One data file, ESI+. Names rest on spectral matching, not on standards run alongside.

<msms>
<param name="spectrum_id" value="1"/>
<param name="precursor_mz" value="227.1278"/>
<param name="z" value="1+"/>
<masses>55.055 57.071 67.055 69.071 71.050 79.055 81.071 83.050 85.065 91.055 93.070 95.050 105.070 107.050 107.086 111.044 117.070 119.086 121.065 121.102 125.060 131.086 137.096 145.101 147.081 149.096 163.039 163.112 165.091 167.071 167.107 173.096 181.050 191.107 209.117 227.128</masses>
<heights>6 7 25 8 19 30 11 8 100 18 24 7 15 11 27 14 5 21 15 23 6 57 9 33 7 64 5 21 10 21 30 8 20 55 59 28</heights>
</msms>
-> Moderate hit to 12-hydroxyjasmonic acid, O=C(O)CC1CCC(=O)C1CC=CCCO; C12H18O4 as [M+H]+. The formula is firmer than the structure. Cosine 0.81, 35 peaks. CE 27.5.
Assigned peaks: 227.128 C12H19O4+ (precursor) | 209.117 C12H17O3+ | 191.107 C12H15O2+ | 173.096 C12H13O+ | 167.107 C10H15O2+ | 167.071 C9H11O3+ | 165.091 C10H13O2+ | 163.112 C11H15O+ | 149.096 C10H13O+ | 147.081 C10H11O+ | 145.101 C11H13+ | 137.096 C9H13O+ | 131.086 C10H11+ | 125.060 C7H9O2+ | 121.102 C9H13+ | 121.065 C8H9O+ | 119.086 C9H11+ | 117.070 C9H9+ | 111.044 C6H7O2+ | 107.086 C8H11+ | 107.050 C7H7O+ | 105.070 C8H9+ | 95.050 C6H7O+ | 93.070 C7H9+ | 91.055 C7H7+ | 85.065 C5H9O+ | 83.050 C5H7O+ | 81.071 C6H9+ | 79.055 C6H7+

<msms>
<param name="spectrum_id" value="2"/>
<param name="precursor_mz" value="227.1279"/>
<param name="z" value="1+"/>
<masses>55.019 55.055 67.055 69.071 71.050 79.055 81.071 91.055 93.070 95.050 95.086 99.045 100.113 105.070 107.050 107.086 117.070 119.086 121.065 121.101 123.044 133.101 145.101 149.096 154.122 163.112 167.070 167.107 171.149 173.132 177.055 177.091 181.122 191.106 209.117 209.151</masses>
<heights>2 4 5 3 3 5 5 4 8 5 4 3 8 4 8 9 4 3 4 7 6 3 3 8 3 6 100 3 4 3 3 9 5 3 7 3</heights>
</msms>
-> C12H19O4+; most likely C12H18O4 as [M+H]+. No structure assigned. CE 27.5.
Assigned peaks: 209.117 C12H17O3+ | 181.122 C11H17O2+ | 177.091 C11H13O2+ | 167.070 C9H11O3+ | 163.112 C11H15O+ | 149.096 C10H13O+ | 123.044 C7H7O2+ | 121.101 C9H13+ | 117.070 C9H9+ | 107.086 C8H11+ | 107.050 C7H7O+ | 95.050 C6H7O+ | 93.070 C7H9+ | 91.055 C7H7+ | 81.071 C6H9+ | 79.055 C6H7+ | 67.055 C5H7+

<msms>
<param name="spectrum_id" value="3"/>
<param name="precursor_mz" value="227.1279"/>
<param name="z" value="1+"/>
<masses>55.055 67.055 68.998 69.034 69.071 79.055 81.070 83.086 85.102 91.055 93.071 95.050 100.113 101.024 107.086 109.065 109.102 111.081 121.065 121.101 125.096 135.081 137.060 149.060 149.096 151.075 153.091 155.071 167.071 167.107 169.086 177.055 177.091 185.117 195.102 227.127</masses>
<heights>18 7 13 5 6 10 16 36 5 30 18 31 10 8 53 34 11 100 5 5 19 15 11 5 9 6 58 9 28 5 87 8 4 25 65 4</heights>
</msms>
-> C12H19O4+; most likely C12H18O4 as [M+H]+. No structure assigned. CE 27.5.
Assigned peaks: 227.127 C12H19O4+ (precursor) | 195.102 C11H15O3+ | 185.117 C10H17O3+ | 177.091 C11H13O2+ | 169.086 C9H13O3+ | 167.107 C10H15O2+ | 167.071 C9H11O3+ | 155.071 C8H11O3+ | 153.091 C9H13O2+ | 151.075 C9H11O2+ | 149.096 C10H13O+ | 149.060 C9H9O2+ | 137.060 C8H9O2+ | 135.081 C9H11O+ | 125.096 C8H13O+ | 121.101 C9H13+ | 121.065 C8H9O+ | 111.081 C7H11O+ | 109.102 C8H13+ | 109.065 C7H9O+ | 107.086 C8H11+ | 101.024 C4H5O3+ | 95.050 C6H7O+ | 93.071 C7H9+ | 91.055 C7H7+ | 85.102 C6H13+ | 83.086 C6H11+ | 81.070 C6H9+ | 79.055 C6H7+ | 69.071 C5H9+ | 69.034 C4H5O+ | 68.998 C3HO2+ | 67.055 C5H7+ | 55.055 C4H7+

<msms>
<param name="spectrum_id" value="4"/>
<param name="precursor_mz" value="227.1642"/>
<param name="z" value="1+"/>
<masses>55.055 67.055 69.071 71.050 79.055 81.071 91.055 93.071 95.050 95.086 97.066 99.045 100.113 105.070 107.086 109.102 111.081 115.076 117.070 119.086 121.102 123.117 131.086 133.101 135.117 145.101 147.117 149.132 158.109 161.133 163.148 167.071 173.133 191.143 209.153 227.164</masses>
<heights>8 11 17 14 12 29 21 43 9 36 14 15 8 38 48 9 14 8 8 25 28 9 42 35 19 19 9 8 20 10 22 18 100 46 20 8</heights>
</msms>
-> C13H23O3+; most likely C13H22O3 as [M+H]+. No structure assigned. CE 27.5.
Assigned peaks: 227.164 C13H23O3+ (precursor) | 209.153 C13H21O2+ | 191.143 C13H19O+ | 173.133 C13H17+ | 163.148 C12H19+ | 161.133 C12H17+ | 158.109 C12H14+• | 149.132 C11H17+ | 147.117 C11H15+ | 145.101 C11H13+ | 135.117 C10H15+ | 133.101 C10H13+ | 131.086 C10H11+ | 123.117 C9H15+ | 121.102 C9H13+ | 119.086 C9H11+ | 117.070 C9H9+ | 115.076 C6H11O2+ | 111.081 C7H11O+ | 109.102 C8H13+ | 107.086 C8H11+ | 105.070 C8H9+ | 99.045 C5H7O2+ | 97.066 C6H9O+ | 95.086 C7H11+ | 95.050 C6H7O+ | 93.071 C7H9+ | 91.055 C7H7+ | 81.071 C6H9+ | 79.055 C6H7+ | 71.050 C4H7O+ | 69.071 C5H9+ | 67.055 C5H7+ | 55.055 C4H7+

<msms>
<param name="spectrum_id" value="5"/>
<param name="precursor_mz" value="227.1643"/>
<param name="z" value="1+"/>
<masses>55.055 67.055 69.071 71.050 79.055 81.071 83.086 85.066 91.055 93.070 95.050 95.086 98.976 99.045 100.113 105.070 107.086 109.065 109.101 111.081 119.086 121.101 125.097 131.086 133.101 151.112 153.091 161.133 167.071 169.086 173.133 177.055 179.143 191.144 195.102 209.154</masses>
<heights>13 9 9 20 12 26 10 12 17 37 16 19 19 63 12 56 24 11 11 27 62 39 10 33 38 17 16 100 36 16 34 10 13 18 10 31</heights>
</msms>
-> The ion is C13H23O3+. CE 27.5.
Assigned peaks: 209.154 C13H21O2+ | 191.144 C13H19O+ | 179.143 C12H19O+ | 173.133 C13H17+ | 169.086 C9H13O3+ | 161.133 C12H17+ | 153.091 C9H13O2+ | 151.112 C10H15O+ | 133.101 C10H13+ | 131.086 C10H11+ | 125.097 C8H13O+ | 121.101 C9H13+ | 119.086 C9H11+ | 111.081 C7H11O+ | 109.101 C8H13+ | 109.065 C7H9O+ | 107.086 C8H11+ | 105.070 C8H9+ | 99.045 C5H7O2+ | 95.086 C7H11+ | 95.050 C6H7O+ | 93.070 C7H9+ | 91.055 C7H7+ | 85.066 C5H9O+ | 83.086 C6H11+ | 81.071 C6H9+ | 79.055 C6H7+ | 71.050 C4H7O+ | 69.071 C5H9+ | 67.055 C5H7+ | 55.055 C4H7+

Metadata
Source given for the study: Zanthoxylum armatum
Acquired on: Q Exactive
Dataset: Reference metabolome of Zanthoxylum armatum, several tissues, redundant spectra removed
